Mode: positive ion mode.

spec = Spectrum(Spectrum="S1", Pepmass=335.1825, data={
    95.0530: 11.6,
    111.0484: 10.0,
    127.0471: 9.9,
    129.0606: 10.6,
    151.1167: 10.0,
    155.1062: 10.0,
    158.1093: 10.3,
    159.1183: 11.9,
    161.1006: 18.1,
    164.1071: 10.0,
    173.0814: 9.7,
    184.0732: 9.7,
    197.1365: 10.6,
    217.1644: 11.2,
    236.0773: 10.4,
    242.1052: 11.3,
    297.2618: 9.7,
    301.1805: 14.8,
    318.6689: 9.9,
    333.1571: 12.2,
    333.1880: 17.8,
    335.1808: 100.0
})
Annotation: No annotation. Eluted at 209 s.

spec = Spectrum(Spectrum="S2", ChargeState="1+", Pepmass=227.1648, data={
    85.0673: 15.8,
    95.0459: 11.6,
    99.0443: (36.7, "C5H7O2+"),
    99.0805: (13.3, "C6H11O+"),
    109.1010: (19.3, "C8H13+"),
    111.0806: (10.1, "C7H11O+"),
    123.0821: 37.8,
    125.0928: 18.1,
    127.1118: (37.5, "C8H15O+"),
    128.1161: 9.7,
    135.0786: 12.1,
    149.1304: 10.2,
    151.1124: (30.1, "C10H15O+ (C3H8O2 lost)"),
    153.0914: (22.9, "C9H13O2+ (C4H10O lost)"),
    167.1436: (14.3, "C11H19O+ (C2H4O2 lost)"),
    169.1242: 11.4,
    173.1328: (19.8, "C13H17+ (3 H2O lost)"),
    191.1056: 28.1,
    191.1420: (15.5, "C13H19O+ (2 H2O lost)"),
    209.1538: (100.0, "C13H21O2+ (H2O lost)"),
    210.1584: 14.6,
    227.1634: (32.1, "C13H23O3+ (precursor)")
})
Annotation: Likely formula C13H22O3 ([M+H]+, ion C13H23O3+). Eluted at 181 s.

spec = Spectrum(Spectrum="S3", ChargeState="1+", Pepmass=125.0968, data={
    91.0548: (20.9, "C7H7+ (CH6O lost)"),
    107.0852: (14.6, "C8H11+ (H2O lost)"),
    108.0894: 18.3,
    109.9430: 12.7,
    125.0961: (100.0, "C8H13O+ (precursor)")
})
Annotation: The ion is C8H13O+. Eluted at 169 s.
Chance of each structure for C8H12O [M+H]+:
2,3-dimethylidenecyclohexan-1-ol, C=C1CCCC(O)C1=C, p=4%
6-methylhepta-4,6-dien-3-one, C=C(C)C=CC(=O)CC, p=4%
bicyclo[3.2.1]octan-2-one, O=C1CCC2CCC1C2, p=4%
none of these, p=88%

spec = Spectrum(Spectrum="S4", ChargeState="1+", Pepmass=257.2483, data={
    85.1019: (4.8, "C6H13+"),
    89.0592: 4.6,
    95.0868: 2.0,
    97.0646: (1.4, "C6H9O+"),
    103.0753: (11.1, "C5H11O2+"),
    111.0818: 1.6,
    111.1191: 1.4,
    115.0793: 2.6,
    117.0919: (2.3, "C6H13O2+"),
    125.0987: 2.1,
    135.1198: 2.2,
    153.1271: 1.4,
    167.1398: 1.6,
    173.1543: (2.0, "C10H21O2+ (C6H12 lost)"),
    181.1574: 1.9,
    187.1730: 1.5,
    191.1765: 1.6,
    201.1835: 3.4,
    215.1978: 1.5,
    219.2093: 2.4,
    239.2370: (1.4, "C16H31O+ (H2O lost)"),
    257.2484: (100.0, "C16H33O2+ (precursor)")
})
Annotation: The ion is C16H33O2+. Likely class: Fatty Acyls. Eluted at 475 s.
Chance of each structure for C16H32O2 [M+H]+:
Methyl pentadecanoate, CCCCCCCCCCCCCCC(=O)OC, p=50%
none of these, p=50%

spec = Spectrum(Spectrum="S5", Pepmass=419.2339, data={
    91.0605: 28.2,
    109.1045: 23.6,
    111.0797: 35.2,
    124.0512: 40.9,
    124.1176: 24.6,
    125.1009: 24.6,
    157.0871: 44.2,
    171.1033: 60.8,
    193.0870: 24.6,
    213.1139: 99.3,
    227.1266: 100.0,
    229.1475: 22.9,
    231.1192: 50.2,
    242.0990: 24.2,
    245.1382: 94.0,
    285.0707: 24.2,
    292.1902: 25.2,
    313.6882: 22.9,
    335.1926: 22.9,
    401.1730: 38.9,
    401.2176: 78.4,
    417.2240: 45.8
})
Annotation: No annotation. Eluted at 255 s.

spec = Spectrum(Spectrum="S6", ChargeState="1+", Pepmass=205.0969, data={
    101.0624: 9.9,
    102.0621: 11.0,
    116.9702: 11.6,
    123.0811: (16.4, "C8H11O+ (C3H2N2O lost)"),
    130.0676: 11.6,
    130.0857: 10.1,
    135.1195: 8.2,
    144.0786: 11.9,
    146.0594: (38.4, "C9H8NO+ (C2H5NO lost)"),
    146.0859: 11.6,
    159.0256: 9.3,
    162.9681: 9.1,
    165.0660: (14.9, "C8H9N2O2+ (C3H4 lost)"),
    166.0450: 16.8,
    169.0859: 12.3,
    170.0634: 9.3,
    171.0890: 10.8,
    176.0785: 12.5,
    186.0081: 17.0,
    187.0983: 12.3,
    188.0702: (100.0, "C11H10NO2+ (NH3 lost)"),
    203.0579: 7.5
})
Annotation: Likely formula C11H12N2O2 ([M+H]+, ion C11H13N2O2+). Eluted at 111 s.
Chance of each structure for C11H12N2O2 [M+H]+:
2-(1H-indol-3-ylmethylamino)acetic acid, O=C(O)CNCc1c[nH]c2ccccc12, p=14%
Tryptophan, NC(Cc1c[nH]c2ccccc12)C(=O)O, p=6%
none of these, p=80%

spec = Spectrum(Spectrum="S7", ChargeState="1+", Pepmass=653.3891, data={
    91.0547: (17.2, "C7H7+"),
    105.0688: (7.5, "C8H9+"),
    171.0117: (5.4, "C7H7O3S+"),
    196.1298: 7.3,
    263.0636: 5.6,
    273.1908: 5.2,
    290.1645: 6.3,
    304.7629: 5.6,
    309.1864: 35.9,
    310.1925: 5.6,
    327.1982: (100.0, "C18H31O3S+"),
    328.1133: 5.2,
    328.2026: 23.4,
    329.1929: (8.3, "C21H29OS+"),
    335.1620: (6.0, "C22H23O3+"),
    345.2068: (65.8, "C21H29O4+"),
    346.2168: 8.6,
    347.2057: 9.1,
    371.2442: 6.3,
    502.6523: 5.2,
    650.3701: 5.4,
    653.3902: (5.8, "C36H61O6S2+ (precursor)")
})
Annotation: The ion is C36H61O6S2+. Likely class: Benzene and substituted derivatives. Eluted at 367 s.

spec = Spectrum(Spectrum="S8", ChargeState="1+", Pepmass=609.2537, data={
    133.0517: 18.4,
    211.0754: (24.7, "C14H11O2+"),
    223.0766: (16.6, "C15H11O2+"),
    237.0931: 20.6,
    251.1099: 12.8,
    279.1384: (62.9, "C19H19O2+"),
    280.1423: 16.8,
    297.1475: (100.0, "C19H21O3+"),
    298.1505: 37.8,
    303.1379: (18.2, "C21H19O2+"),
    315.1573: (44.4, "C19H23O4+"),
    321.1516: 21.4,
    323.1873: (13.7, "C18H27O5+"),
    325.2011: (20.2, "C18H29O5+"),
    339.1620: 15.9,
    340.1570: 13.7,
    345.1447: 13.4,
    351.1758: 12.2,
    363.1580: 10.9,
    375.1613: 10.6,
    411.1825: (15.0, "C24H27O6+"),
    477.2169: 17.8
})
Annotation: Likely formula C30H40O13 ([M+H]+, ion C30H41O13+). Eluted at 208 s.

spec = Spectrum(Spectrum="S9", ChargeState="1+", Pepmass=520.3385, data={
    91.0578: 4.0,
    104.1072: (25.5, "C5H14NO+"),
    107.0851: (4.1, "C8H11+"),
    127.0807: 3.9,
    135.0801: (4.1, "C9H11O+"),
    166.0599: 5.6,
    166.0994: 3.9,
    173.1310: 4.5,
    184.0735: (80.3, "C5H15NO4P+"),
    185.0776: 5.2,
    204.1129: 4.5,
    273.1314: 5.4,
    292.2342: 4.1,
    297.1450: (4.1, "C12H26O6P+"),
    337.2789: 4.3,
    405.1570: 4.1,
    428.7493: 3.9,
    455.2699: 4.3,
    502.3244: 6.9,
    517.3037: 6.5,
    518.3179: 6.0,
    520.3376: (100.0, "C26H51NO7P+ (precursor)")
})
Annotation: LPC 18:2, C26H50NO7P, [M+H]+; lysophosphatidylcholine by its class-specific fragments. Eluted at 355 s.

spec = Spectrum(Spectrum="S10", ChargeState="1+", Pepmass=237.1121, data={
    95.0859: (10.0, "C7H11+"),
    103.0546: (11.1, "C8H7+"),
    104.0662: 9.9,
    109.1040: 8.4,
    133.0982: 9.6,
    144.0578: 9.3,
    157.0680: 15.5,
    160.1180: 11.4,
    169.0673: 9.2,
    174.0689: 42.9,
    186.0665: (12.9, "C12H10O2+•"),
    188.0785: 9.3,
    189.0926: 34.6,
    190.0916: 8.4,
    191.1417: 8.2,
    192.1014: 8.4,
    201.0949: 11.0,
    208.1231: 10.6,
    219.1018: (100.0, "C13H15O3+ (H2O lost)"),
    219.1818: 8.2,
    221.1130: 9.3,
    237.1126: (27.4, "C13H17O4+ (precursor)")
})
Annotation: The ion is C13H17O4+. Eluted at 185 s.

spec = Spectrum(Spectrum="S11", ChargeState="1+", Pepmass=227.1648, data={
    95.0866: 9.5,
    99.0460: 9.0,
    99.0826: 12.6,
    109.1022: (53.5, "C8H13+"),
    110.1039: 5.8,
    119.0855: (7.3, "C9H11+"),
    121.1013: (10.0, "C9H13+"),
    123.0813: (39.9, "C8H11O+"),
    123.1197: 7.0,
    127.0772: 7.4,
    127.1119: (74.5, "C8H15O+"),
    133.1019: (13.9, "C10H13+ (C3H10O3 lost)"),
    137.0959: (6.1, "C9H13O+ (C4H10O2 lost)"),
    149.1324: (20.2, "C11H17+ (C2H6O3 lost)"),
    151.1110: (36.1, "C10H15O+ (C3H8O2 lost)"),
    153.0893: 9.0,
    167.1454: 11.5,
    173.1321: (7.1, "C13H17+ (3 H2O lost)"),
    191.1454: 20.5,
    209.1543: (100.0, "C13H21O2+ (H2O lost)"),
    210.1570: 15.4,
    227.1648: (99.1, "C13H23O3+ (precursor)")
})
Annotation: The ion is C13H23O3+. Eluted at 195 s.

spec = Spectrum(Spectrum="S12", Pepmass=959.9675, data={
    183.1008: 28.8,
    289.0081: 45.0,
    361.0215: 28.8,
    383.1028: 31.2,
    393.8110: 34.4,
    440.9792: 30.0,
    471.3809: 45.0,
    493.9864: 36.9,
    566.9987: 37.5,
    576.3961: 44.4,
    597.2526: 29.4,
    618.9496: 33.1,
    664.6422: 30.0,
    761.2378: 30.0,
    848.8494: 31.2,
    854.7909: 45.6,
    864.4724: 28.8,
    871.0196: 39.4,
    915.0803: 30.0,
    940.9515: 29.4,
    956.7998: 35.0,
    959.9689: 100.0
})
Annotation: Not annotated. Eluted at 127 s.

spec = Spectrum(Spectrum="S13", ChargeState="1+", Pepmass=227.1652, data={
    97.0638: (6.6, "C6H9O+"),
    99.0450: (10.5, "C5H7O2+"),
    107.0876: 7.7,
    109.1017: (38.2, "C8H13+"),
    123.0816: 18.5,
    125.0964: (18.5, "C8H13O+"),
    127.1121: (60.4, "C8H15O+"),
    128.1161: 8.6,
    133.1035: 8.9,
    137.0986: 6.1,
    149.1333: (10.7, "C11H17+ (C2H6O3 lost)"),
    151.1117: (36.2, "C10H15O+ (C3H8O2 lost)"),
    153.0894: 7.8,
    167.1448: 12.8,
    169.1227: (16.6, "C10H17O2+ (C3H6O lost)"),
    173.1321: (7.5, "C13H17+ (3 H2O lost)"),
    191.1431: (26.4, "C13H19O+ (2 H2O lost)"),
    209.1178: 8.1,
    209.1541: (100.0, "C13H21O2+ (H2O lost)"),
    210.1555: 17.7,
    215.0952: 7.9,
    227.1643: (87.8, "C13H23O3+ (precursor)")
})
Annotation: The ion is C13H23O3+. Eluted at 198 s.

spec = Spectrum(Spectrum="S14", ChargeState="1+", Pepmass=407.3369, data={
    89.0606: 43.8,
    91.0766: 3.6,
    97.1020: (4.6, "C7H13+"),
    99.1173: (3.7, "C7H15+"),
    113.1313: 4.1,
    117.0885: 4.5,
    133.0868: 34.6,
    134.0929: 5.7,
    135.0999: 5.3,
    151.0970: (6.2, "C6H15O4+"),
    169.1962: (8.2, "C12H25+"),
    177.1123: 11.9,
    178.1147: 7.5,
    195.1214: 5.9,
    213.2193: 6.6,
    239.1486: (43.4, "C10H23O6+"),
    240.1555: 5.9,
    241.1534: 3.9,
    257.2488: 14.1,
    301.2754: 9.3,
    363.3101: 7.1,
    407.3364: (100.0, "C22H47O6+ (precursor)")
})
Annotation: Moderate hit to Laureth-5, C(CCCC)CCCCCCCOCCOCCOCCOCCOCCO; C22H46O6 as [M+H]+. The formula is firmer than the structure. The spectrum does not place double bonds or branches. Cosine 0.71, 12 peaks. Eluted at 416 s.

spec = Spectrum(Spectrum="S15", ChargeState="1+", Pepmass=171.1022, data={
    83.0876: 5.1,
    91.0567: 4.6,
    93.0338: (8.2, "C6H5O+ (C3H10O2 lost)"),
    93.0703: (15.5, "C7H9+ (C2H6O3 lost)"),
    95.0515: 6.6,
    97.0637: 7.1,
    97.1048: 4.7,
    97.9923: 4.6,
    99.0443: (40.4, "C5H7O2+ (C4H8O lost)"),
    101.0230: (33.2, "C4H5O3+ (C5H10 lost)"),
    107.0865: (30.4, "C8H11+ (CH2O2 + H2O lost)"),
    108.0928: 4.6,
    109.1017: (7.4, "C8H13+ (CH2O3 lost)"),
    111.0448: (33.4, "C6H7O2+ (C3H8O lost)"),
    111.0845: 5.4,
    115.0375: 8.6,
    119.0910: 4.6,
    125.0965: (17.1, "C8H13O+ (CH2O2 lost)"),
    135.0818: 21.7,
    147.0582: 6.4,
    153.0938: 14.4,
    171.1017: (100.0, "C9H15O3+ (precursor)")
})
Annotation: Likely formula C9H14O3 ([M+H]+, ion C9H15O3+). Eluted at 251 s.

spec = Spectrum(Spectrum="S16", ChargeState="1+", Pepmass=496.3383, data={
    97.0655: (3.8, "C6H9O+"),
    104.1072: (23.9, "C5H14NO+"),
    124.9987: 4.9,
    137.0976: 3.3,
    153.0926: 3.8,
    155.0939: 2.6,
    164.1094: 2.7,
    183.0993: 3.9,
    184.0739: (71.2, "C5H15NO4P+"),
    185.0761: 3.8,
    186.0770: 3.7,
    258.1086: (3.2, "C8H21NO6P+"),
    309.2110: 3.9,
    313.2743: (3.5, "C19H37O3+"),
    314.2747: 3.2,
    401.1645: 2.8,
    419.2497: 3.2,
    477.3203: 4.1,
    478.3221: 3.9,
    479.3307: 5.3,
    481.3409: 3.6,
    496.3400: (100.0, "C24H51NO7P+ (precursor)")
})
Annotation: Fragments are those of a lysophosphatidylcholine. Mass fits LPC 16:0, C24H50NO7P, as [M+H]+. Eluted at 367 s.

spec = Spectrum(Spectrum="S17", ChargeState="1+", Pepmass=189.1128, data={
    81.0776: 3.6,
    87.0460: 6.9,
    95.0879: 3.6,
    97.1006: (24.8, "C7H13+ (C2H4O4 lost)"),
    98.1077: 7.0,
    99.0805: 6.4,
    101.0962: (12.0, "C6H13O+ (C3H4O3 lost)"),
    108.0935: 6.0,
    125.0960: (61.6, "C8H13O+ (CH2O2 + H2O lost)"),
    130.0891: 6.2,
    132.0589: 3.3,
    135.0802: (4.1, "C9H11O+ (3 H2O lost)"),
    140.0606: 3.7,
    143.1077: (11.4, "C8H15O2+ (CH2O2 lost)"),
    147.1029: 5.4,
    149.9740: 3.3,
    153.0908: (6.0, "C9H13O2+ (2 H2O lost)"),
    170.0997: 3.8,
    171.1024: (100.0, "C9H15O3+ (H2O lost)"),
    172.1034: 17.2,
    175.0696: 4.4,
    189.1137: (82.8, "C9H17O4+ (precursor)")
})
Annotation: Formula C9H16O4, ion [M+H]+. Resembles Azelaic acid (O=C(O)CCCCCCCC(=O)O) but not peak for peak; possibly an isomer. Shorthand FA 9:1;O2. Compound class: Lipids and lipid-like molecules > Fatty Acyls. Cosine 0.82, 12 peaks. Eluted at 203 s.

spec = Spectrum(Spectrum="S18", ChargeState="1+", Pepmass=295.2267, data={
    93.0705: (15.4, "C7H9+"),
    99.0832: 17.4,
    107.0848: (17.9, "C8H11+"),
    119.0852: (24.6, "C9H11+"),
    125.0992: 19.9,
    134.1068: 10.3,
    135.1178: (25.5, "C10H15+"),
    136.1208: 15.5,
    147.1168: (18.3, "C11H15+"),
    151.1148: 19.3,
    163.1165: 12.4,
    163.1519: 10.5,
    175.1536: 14.6,
    179.1422: (100.0, "C12H19O+"),
    213.1837: (10.3, "C13H25O2+ (C5H6O lost)"),
    235.1708: (15.4, "C15H23O2+ (C3H8O lost)"),
    261.2292: 10.0,
    273.1675: 13.0,
    277.2159: (96.7, "C18H29O2+ (H2O lost)"),
    278.2162: 30.4,
    279.2204: 10.5,
    295.2303: (13.8, "C18H31O3+ (precursor)")
})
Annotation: Likely formula C18H30O3 ([M+H]+, ion C18H31O3+). Eluted at 380 s.

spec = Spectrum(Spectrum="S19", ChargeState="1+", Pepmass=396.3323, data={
    89.0603: (14.8, "C4H9O2+"),
    99.1161: (5.1, "C7H15+"),
    111.0777: 3.6,
    133.0866: (10.1, "C6H13O3+"),
    134.0908: 4.4,
    147.1265: 3.6,
    151.1004: 3.7,
    155.0892: 3.5,
    177.1122: (7.7, "C8H17O4+"),
    185.1905: (6.8, "C12H25O+"),
    195.1283: 3.5,
    239.1479: (15.1, "C10H23O6+"),
    240.1540: 4.6,
    273.2397: 5.8,
    319.2859: (4.4, "C18H39O4+ (C2H7NO2 lost)"),
    335.2784: (11.4, "C18H39O5+ (C2H7NO lost)"),
    336.2789: 4.3,
    379.3048: (100.0, "C20H43O6+ (NH3 lost)"),
    380.3100: 30.9,
    381.3172: 3.5,
    394.2816: 3.5,
    396.3324: (17.3, "C20H46NO6+ (precursor)")
})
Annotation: Likely formula C20H42O6 ([M+NH4]+, ion C20H46NO6+). Likely class: Organooxygen compounds. Eluted at 375 s.
Chance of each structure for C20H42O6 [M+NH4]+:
2-[2-[2-[2-(2-decoxyethoxy)ethoxy]ethoxy]ethoxy]ethanol, CCCCCCCCCCOCCOCCOCCOCCOCCO, p=35%
CC(C)CCCCCCCOCCOCCOCCOCCOCCO, p=11%
CCCCCCC(C)CCOCCOCCOCCOCCOCCO, p=5%
CCCCC(C)CCCCOCCOCCOCCOCCOCCO, p=5%
CCCCCCCC(C)COCCOCCOCCOCCOCCO, p=5%
none of these, p=39%

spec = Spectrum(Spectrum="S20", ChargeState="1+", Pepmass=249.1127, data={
    119.0840: 2.0,
    129.0693: (1.9, "C10H9+"),
    131.0884: 2.4,
    143.0845: (2.9, "C11H11+"),
    157.0655: (2.9, "C11H9O+ (C3H8O3 lost)"),
    159.0804: (12.3, "C11H11O+ (C3H6O3 lost)"),
    161.0953: (2.8, "C11H13O+ (C3H4O3 lost)"),
    171.0810: (3.8, "C12H11O+ (C2H6O3 lost)"),
    171.1203: 2.2,
    173.0601: (4.6, "C11H9O2+ (C3H8O2 lost)"),
    187.0747: (10.1, "C12H11O2+ (C2H6O2 lost)"),
    189.0505: 2.4,
    189.0887: 6.5,
    190.0947: 2.4,
    199.0744: (3.1, "C13H11O2+ (CH6O2 lost)"),
    203.0708: (3.7, "C12H11O3+ (C2H6O lost)"),
    204.0782: (9.0, "C12H12O3+•"),
    216.0783: (2.0, "C13H12O3+•"),
    218.0941: (2.0, "C13H14O3+•"),
    221.1164: (4.0, "C13H17O3+ (CO lost)"),
    234.0883: (2.9, "C13H14O4+•"),
    249.1118: (100.0, "C14H17O4+ (precursor)")
})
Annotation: The ion is C14H17O4+. Eluted at 183 s.

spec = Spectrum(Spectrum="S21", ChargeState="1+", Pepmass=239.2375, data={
    81.0708: (16.7, "C6H9+"),
    83.0860: (33.0, "C6H11+"),
    85.0672: 11.1,
    85.1025: 50.6,
    95.0861: (100.0, "C7H11+"),
    96.0897: 9.6,
    97.1008: (18.6, "C7H13+"),
    99.1195: 19.3,
    109.1009: (39.9, "C8H13+"),
    113.1325: (15.4, "C8H17+"),
    123.1186: 37.1,
    125.1340: 9.1,
    127.1502: 10.9,
    137.1358: 27.4,
    138.1005: 9.6,
    143.1072: 10.3,
    156.9864: 9.3,
    163.0822: 12.6,
    166.1686: 11.6,
    172.0926: 10.9,
    225.1612: 11.3,
    239.2342: (36.4, "C16H31O+ (precursor)")
})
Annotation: The ion is C16H31O+. Eluted at 475 s.
Chance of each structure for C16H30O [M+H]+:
Muscone, CC1CCCCCCCCCCCCC(=O)C1, p=23%
none of these, p=77%

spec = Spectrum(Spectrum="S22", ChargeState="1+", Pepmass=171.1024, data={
    79.0534: (6.5, "C6H7+ (C3H8O3 lost)"),
    83.0857: (20.3, "C6H11+ (C3H4O3 lost)"),
    84.0873: 6.4,
    87.0434: (7.2, "C4H7O2+ (C5H8O lost)"),
    95.0859: (8.1, "C7H11+ (C2H4O3 lost)"),
    97.1019: (77.4, "C7H13+ (C2H2O3 lost)"),
    98.1077: 9.2,
    101.0604: (6.9, "C5H9O2+ (C4H6O lost)"),
    101.0983: 7.1,
    107.0878: 17.7,
    109.1014: (7.1, "C8H13+ (CH2O3 lost)"),
    125.0966: (100.0, "C8H13O+ (CH2O2 lost)"),
    126.0997: 9.4,
    130.0063: 7.5,
    135.0838: 15.6,
    137.0980: 8.8,
    143.1066: (12.2, "C8H15O2+ (CO lost)"),
    145.0688: 6.5,
    153.0916: (18.7, "C9H13O2+ (H2O lost)"),
    155.1080: 37.0,
    159.0664: 10.4,
    171.1006: (51.1, "C9H15O3+ (precursor)")
})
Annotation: The ion is C9H15O3+. Eluted at 203 s.
Chance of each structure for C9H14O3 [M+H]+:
3-butyl-3-methyloxolane-2,5-dione, CCCCC1(C)CC(=O)OC1=O, p=6%
4-butyloxane-2,6-dione, CCCCC1CC(=O)OC(=O)C1, p=4%
none of these, p=90%

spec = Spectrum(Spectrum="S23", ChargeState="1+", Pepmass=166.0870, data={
    98.9591: 5.0,
    102.9700: 4.1,
    103.0539: (20.0, "C8H7+ (CH5NO2 lost)"),
    106.0407: 6.8,
    107.0482: (5.8, "C7H7O+ (C2H5NO lost)"),
    107.0852: (5.5, "C8H11+ (CHNO2 lost)"),
    112.9905: 6.1,
    118.0456: 6.5,
    120.0807: (94.7, "C8H10N+ (CH2O2 lost)"),
    121.0854: 8.7,
    121.9765: 3.5,
    128.9861: 5.8,
    131.0540: 4.8,
    134.9509: 6.5,
    139.0719: 7.3,
    143.9624: 4.6,
    144.9995: 3.0,
    148.0242: 4.4,
    149.0586: 17.6,
    150.0702: 4.6,
    154.0636: 6.4,
    166.0863: (100.0, "C9H12NO2+ (precursor)")
})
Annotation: Likely formula C9H11NO2 ([M+H]+, ion C9H12NO2+). Eluted at 49 s.

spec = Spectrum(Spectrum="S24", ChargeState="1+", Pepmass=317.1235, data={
    133.0498: (8.3, "C5H9O4+"),
    167.0702: (14.7, "C9H11O3+"),
    178.0602: 8.8,
    179.0349: 10.0,
    181.0853: (14.3, "C10H13O3+"),
    182.0573: (33.5, "C9H10O4+•"),
    185.0813: (28.9, "C9H13O4+"),
    194.0580: (41.3, "C10H10O4+•"),
    195.0626: 17.5,
    197.0811: (57.0, "C10H13O4+"),
    209.0807: (100.0, "C11H13O4+"),
    210.0852: 8.6,
    219.1017: (8.9, "C13H15O3+ (CH6O5 lost)"),
    227.0919: (49.5, "C11H15O5+ (C3H6O3 lost)"),
    228.0923: 10.4,
    235.0973: (10.0, "C13H15O4+ (CH6O4 lost)"),
    251.0900: (15.5, "C13H15O5+ (CH6O3 lost)"),
    263.0899: (26.2, "C14H15O5+ (3 H2O lost)"),
    264.0946: 12.4,
    281.1021: (52.6, "C14H17O6+ (2 H2O lost)"),
    282.1060: 13.4,
    299.1129: (12.3, "C14H19O7+ (H2O lost)")
})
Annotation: The ion is C14H21O8+. Eluted at 162 s.

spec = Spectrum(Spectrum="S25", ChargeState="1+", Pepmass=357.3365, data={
    95.0858: (17.3, "C7H11+"),
    97.1031: 20.1,
    109.1010: (19.3, "C8H13+"),
    111.0815: 19.2,
    121.1018: (24.1, "C9H13+"),
    125.0970: (33.0, "C8H13O+"),
    135.1173: (25.7, "C10H15+"),
    149.1329: (23.7, "C11H17+"),
    153.1283: (18.8, "C10H17O+"),
    163.1455: 20.0,
    167.1432: (18.5, "C11H19O+"),
    177.1631: (23.3, "C13H21+"),
    181.1606: 19.4,
    185.1538: (18.3, "C11H21O2+"),
    209.1903: 27.4,
    213.1826: 31.8,
    227.2003: (19.4, "C14H27O2+"),
    237.2185: 21.3,
    303.3026: (38.2, "C22H39+ (3 H2O lost)"),
    321.3140: (100.0, "C22H41O+ (2 H2O lost)"),
    322.3204: 26.7,
    339.3268: (38.7, "C22H43O2+ (H2O lost)")
})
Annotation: The ion is C22H45O3+. Likely class: Fatty Acyls. Eluted at 475 s.

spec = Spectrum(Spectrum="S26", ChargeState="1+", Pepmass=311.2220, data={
    107.0840: 19.9,
    119.0861: (21.6, "C9H11+"),
    121.1040: 20.6,
    125.0963: (27.7, "C8H13O+"),
    127.1118: (43.8, "C8H15O+"),
    135.1180: 20.2,
    155.1069: (60.3, "C9H15O2+"),
    165.1256: 23.8,
    169.1233: (22.0, "C10H17O2+"),
    175.1446: 30.9,
    183.1410: 18.6,
    189.1255: 22.5,
    209.1167: (30.0, "C12H17O3+"),
    211.1695: (69.4, "C13H23O2+"),
    212.1782: 19.5,
    217.1546: 23.3,
    235.1723: 24.9,
    275.1992: (35.1, "C18H27O2+ (2 H2O lost)"),
    293.2098: (100.0, "C18H29O3+ (H2O lost)"),
    294.1609: 17.5,
    295.1878: 22.0,
    311.2228: (65.0, "C18H31O4+ (precursor)")
})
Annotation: The ion is C18H31O4+. Eluted at 244 s.

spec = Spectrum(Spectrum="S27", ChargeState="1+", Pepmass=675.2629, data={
    133.0647: 3.8,
    137.0585: 7.1,
    151.0397: (100.0, "C8H7O3+"),
    152.0417: 7.9,
    163.0733: 5.8,
    163.1164: 3.8,
    169.0502: (13.2, "C8H9O4+"),
    181.0496: (31.1, "C9H9O4+"),
    182.0534: 5.9,
    207.1007: (5.2, "C12H15O3+"),
    295.1362: 5.6,
    296.1287: 4.3,
    313.0926: (60.1, "C14H17O8+"),
    314.0957: 10.9,
    327.1610: (8.2, "C20H23O4+"),
    331.1135: 3.8,
    351.2098: (5.0, "C27H27+"),
    391.2031: 4.1,
    394.2242: 4.2,
    415.2394: (4.3, "C32H31+"),
    471.1913: 4.1,
    675.2625: (3.8, "C34H43O14+ (precursor)")
})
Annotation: Likely formula C34H42O14 ([M+H]+, ion C34H43O14+). Likely class: Lignan glycosides. Eluted at 224 s.
Chance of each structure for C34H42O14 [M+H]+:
COc1cc(CC(CO)C(CO)Cc2ccc(OC3OC(COC(=O)c4ccc(O)c(OC)c4)C(O)C(O)C3O)c(OC)c2)ccc1O, p=44%
none of these, p=56%

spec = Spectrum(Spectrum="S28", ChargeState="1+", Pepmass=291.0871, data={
    119.0502: 4.1,
    123.0451: (49.4, "C7H7O2+"),
    124.0458: 3.0,
    133.0294: 2.8,
    139.0398: (100.0, "C7H7O3+"),
    140.0433: 10.0,
    147.0446: (12.1, "C9H7O2+"),
    151.0398: (8.0, "C8H7O3+"),
    161.0582: 6.4,
    165.0547: (19.3, "C9H9O3+"),
    165.1299: 2.6,
    166.0594: 5.9,
    169.0485: (2.9, "C8H9O4+"),
    179.0711: (5.2, "C10H11O3+"),
    189.0528: 2.9,
    207.0673: 9.7,
    208.0674: 2.8,
    249.0753: (6.0, "C13H13O5+ (C2H2O lost)"),
    257.1316: 2.8,
    273.0746: 3.1,
    289.1399: 2.6,
    291.0872: (46.8, "C15H15O6+ (precursor)")
})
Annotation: Level 3: C15H14O6 | [M+H]+ | epicatechin or isomer | c1cc(C2Oc3cc(O)cc(O)c3CC2O)cc(O)c1O Ambiguous: 3`,4,4`,5,7-Pentahydroxyflavan (Oc1cc(O)c2c(c1)OC(c1ccc(O)c(O)c1)CC2O) fits too. Belongs to Flavonoids. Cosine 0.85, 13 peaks. Eluted at 154 s.

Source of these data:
Organism or sample type: Homo sapiens
Instrument: maXis
Preparation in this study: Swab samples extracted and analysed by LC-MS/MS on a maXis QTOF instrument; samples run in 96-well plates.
Sample: material: skin of right hand
Title: Amazon skin and environmental samples
Repository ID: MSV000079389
